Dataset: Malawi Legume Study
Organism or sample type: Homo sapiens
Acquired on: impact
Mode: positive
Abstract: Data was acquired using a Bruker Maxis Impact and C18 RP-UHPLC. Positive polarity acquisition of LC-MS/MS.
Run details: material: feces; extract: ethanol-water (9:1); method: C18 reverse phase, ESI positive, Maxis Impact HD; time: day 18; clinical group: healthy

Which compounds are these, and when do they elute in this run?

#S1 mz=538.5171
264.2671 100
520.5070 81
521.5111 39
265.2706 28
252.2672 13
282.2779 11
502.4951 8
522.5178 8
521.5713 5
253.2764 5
Level 3: Cer 18:1;O2/16:0 | C34H67NO3 | [M+H]+. Double-bond positions are not determined. RT 9.7 min.
Assigned peaks: m/z 252.2672 C17H34N+; m/z 264.2671 C18H34N+; m/z 282.2779 C18H36NO+; m/z 502.4951 C34H64NO+ loss of 2 H2O; m/z 520.5070 C34H66NO2+ loss of H2O

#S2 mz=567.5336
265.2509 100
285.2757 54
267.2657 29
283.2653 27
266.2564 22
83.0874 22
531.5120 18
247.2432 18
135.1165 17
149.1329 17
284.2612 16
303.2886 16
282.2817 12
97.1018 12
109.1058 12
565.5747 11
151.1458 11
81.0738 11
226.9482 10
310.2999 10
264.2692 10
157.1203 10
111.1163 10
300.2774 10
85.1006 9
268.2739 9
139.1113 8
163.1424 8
Composition C36H71O4+; not identified further. Likely class: Fatty Acyls. Estimated probability 1.00. RT 9.4 min.
Assigned peaks: m/z 85.1006 C6H13+; m/z 97.1018 C7H13+; m/z 111.1163 C8H15+; m/z 135.1165 C10H15+; m/z 139.1113 C9H15O+; m/z 149.1329 C11H17+; m/z 247.2432 C18H31+; m/z 265.2509 C18H33O+; m/z 267.2657 C18H35O+; m/z 283.2653 C18H35O2+; m/z 285.2757 C18H37O2+; m/z 303.2886 C18H39O3+; m/z 531.5120 C36H67O2+ loss of 2 H2O

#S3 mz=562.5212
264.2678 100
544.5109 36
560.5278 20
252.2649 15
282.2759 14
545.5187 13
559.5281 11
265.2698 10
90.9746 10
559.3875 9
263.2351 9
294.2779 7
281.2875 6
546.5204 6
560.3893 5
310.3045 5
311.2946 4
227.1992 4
Ion C36H68NO3+, likely [M+H]+ of C36H67NO3; structure open. Likely class: Sphingolipids. Estimated probability 0.91. RT 9.3 min.
Assigned peaks: m/z 227.1992 C14H27O2+; m/z 263.2351 C18H31O+; m/z 264.2678 C18H34N+; m/z 294.2779 C19H36NO+; m/z 311.2946 C20H39O2+; m/z 544.5109 C36H66NO2+ loss of H2O

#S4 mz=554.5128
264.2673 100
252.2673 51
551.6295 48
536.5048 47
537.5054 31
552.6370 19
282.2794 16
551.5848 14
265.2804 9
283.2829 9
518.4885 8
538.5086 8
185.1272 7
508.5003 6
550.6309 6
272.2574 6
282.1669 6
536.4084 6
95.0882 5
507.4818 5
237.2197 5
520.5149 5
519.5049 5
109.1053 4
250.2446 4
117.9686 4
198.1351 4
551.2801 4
Ion C34H68NO4+, likely [M+H]+ of C34H67NO4; structure open. Estimated probability 0.94. RT 9.4 min.
Assigned peaks: m/z 237.2197 C16H29O+; m/z 252.2673 C17H34N+; m/z 264.2673 C18H34N+; m/z 272.2574 C16H34NO2+; m/z 282.2794 C18H36NO+; m/z 507.4818 C33H63O3+ loss of CH5NO; m/z 518.4885 C34H64NO2+ loss of 2 H2O; m/z 536.5048 C34H66NO3+ loss of H2O

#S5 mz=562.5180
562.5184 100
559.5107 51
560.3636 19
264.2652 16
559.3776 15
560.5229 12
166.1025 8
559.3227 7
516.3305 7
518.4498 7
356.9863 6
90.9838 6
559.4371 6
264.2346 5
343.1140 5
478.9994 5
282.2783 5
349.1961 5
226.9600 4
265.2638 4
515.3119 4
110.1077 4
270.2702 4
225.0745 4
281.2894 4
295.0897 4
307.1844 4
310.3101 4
ceramide; Cer 18:1;O2/18:2; C36H67NO3; [M+H]+. Double-bond positions are not determined. RT 10.0 min.
Assigned peaks: m/z 264.2346 C17H30NO+; m/z 282.2783 C18H36NO+; m/z 310.3101 C20H40NO+; m/z 562.5184 C36H68NO3+ precursor

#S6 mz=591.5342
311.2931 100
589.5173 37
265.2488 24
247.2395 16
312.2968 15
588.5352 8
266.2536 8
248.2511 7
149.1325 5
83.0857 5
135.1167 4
Composition C38H71O4+; not identified further. Estimated probability 0.98. RT 9.5 min.
Assigned peaks: m/z 83.0857 C6H11+; m/z 135.1167 C10H15+; m/z 149.1325 C11H17+; m/z 247.2395 C18H31+; m/z 311.2931 C20H39O2+

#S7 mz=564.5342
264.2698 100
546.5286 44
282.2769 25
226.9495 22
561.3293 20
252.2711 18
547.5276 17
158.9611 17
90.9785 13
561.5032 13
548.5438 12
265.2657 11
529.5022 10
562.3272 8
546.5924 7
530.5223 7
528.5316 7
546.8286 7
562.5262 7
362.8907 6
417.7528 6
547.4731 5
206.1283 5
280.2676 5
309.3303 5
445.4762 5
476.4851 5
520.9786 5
Head-group and chain ions give ceramide: Cer 18:1;O2/18:1, C36H69NO3, [M+H]+. Double-bond positions are not determined. RT 9.8 min.
Assigned peaks: m/z 252.2711 C17H34N+; m/z 264.2698 C18H34N+; m/z 282.2769 C18H36NO+; m/z 445.4762 C32H61+; m/z 476.4851 C32H62NO+ loss of C4H8O2; m/z 529.5022 C36H65O2+ loss of H2O + NH3; m/z 546.5286 C36H68NO2+ loss of H2O

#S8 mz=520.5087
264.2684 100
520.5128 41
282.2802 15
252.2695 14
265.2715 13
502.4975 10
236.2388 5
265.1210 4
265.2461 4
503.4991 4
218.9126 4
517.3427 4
Composition C34H66NO2+; not identified further. Likely class: Sphingolipids. Estimated probability 1.00. RT 9.7 min.
Assigned peaks: m/z 236.2388 C16H30N+; m/z 252.2695 C17H34N+; m/z 264.2684 C18H34N+; m/z 282.2802 C18H36NO+; m/z 502.4975 C34H64NO+ loss of H2O; m/z 520.5128 C34H66NO2+ precursor

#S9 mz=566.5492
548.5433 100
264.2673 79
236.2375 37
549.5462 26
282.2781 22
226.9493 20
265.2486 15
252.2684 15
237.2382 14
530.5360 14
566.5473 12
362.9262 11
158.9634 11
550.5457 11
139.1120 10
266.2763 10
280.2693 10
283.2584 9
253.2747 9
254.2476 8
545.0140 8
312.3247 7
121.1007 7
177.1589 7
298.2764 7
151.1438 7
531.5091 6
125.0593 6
Cer 36:1;O2, C36H71NO3, [M+H]+; ceramide by its class-specific fragments. Only the total of carbons and double bonds is known. RT 10.4 min.
Assigned peaks: m/z 121.1007 C9H13+; m/z 125.0593 C7H9O2+; m/z 139.1120 C9H15O+; m/z 236.2375 C16H30N+; m/z 252.2684 C17H34N+; m/z 254.2476 C16H32NO+; m/z 264.2673 C18H34N+; m/z 282.2781 C18H36NO+; m/z 298.2764 C18H36NO2+; m/z 312.3247 C20H42NO+; m/z 531.5091 C36H67O2+ loss of H2O + NH3; m/z 548.5433 C36H70NO2+ loss of H2O; m/z 566.5473 C36H72NO3+ precursor

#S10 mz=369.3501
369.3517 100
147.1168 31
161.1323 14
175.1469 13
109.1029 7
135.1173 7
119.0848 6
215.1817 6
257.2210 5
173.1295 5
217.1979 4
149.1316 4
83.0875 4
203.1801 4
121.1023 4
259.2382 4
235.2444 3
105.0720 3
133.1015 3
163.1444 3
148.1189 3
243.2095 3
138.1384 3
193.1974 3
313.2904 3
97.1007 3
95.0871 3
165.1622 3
Composition C27H45+; not identified further. Likely class: Steroids and steroid derivatives. Estimated probability 1.00. RT 9.5 min.
Assigned peaks: m/z 95.0871 C7H11+; m/z 97.1007 C7H13+; m/z 109.1029 C8H13+; m/z 119.0848 C9H11+; m/z 121.1023 C9H13+; m/z 133.1015 C10H13+; m/z 135.1173 C10H15+; m/z 147.1168 C11H15+; m/z 149.1316 C11H17+; m/z 161.1323 C12H17+; m/z 165.1622 C12H21+; m/z 175.1469 C13H19+; m/z 203.1801 C15H23+; m/z 215.1817 C16H23+; m/z 235.2444 C17H31+; m/z 243.2095 C18H27+; m/z 313.2904 C23H37+ loss of C4H8; m/z 369.3517 C27H45+ precursor
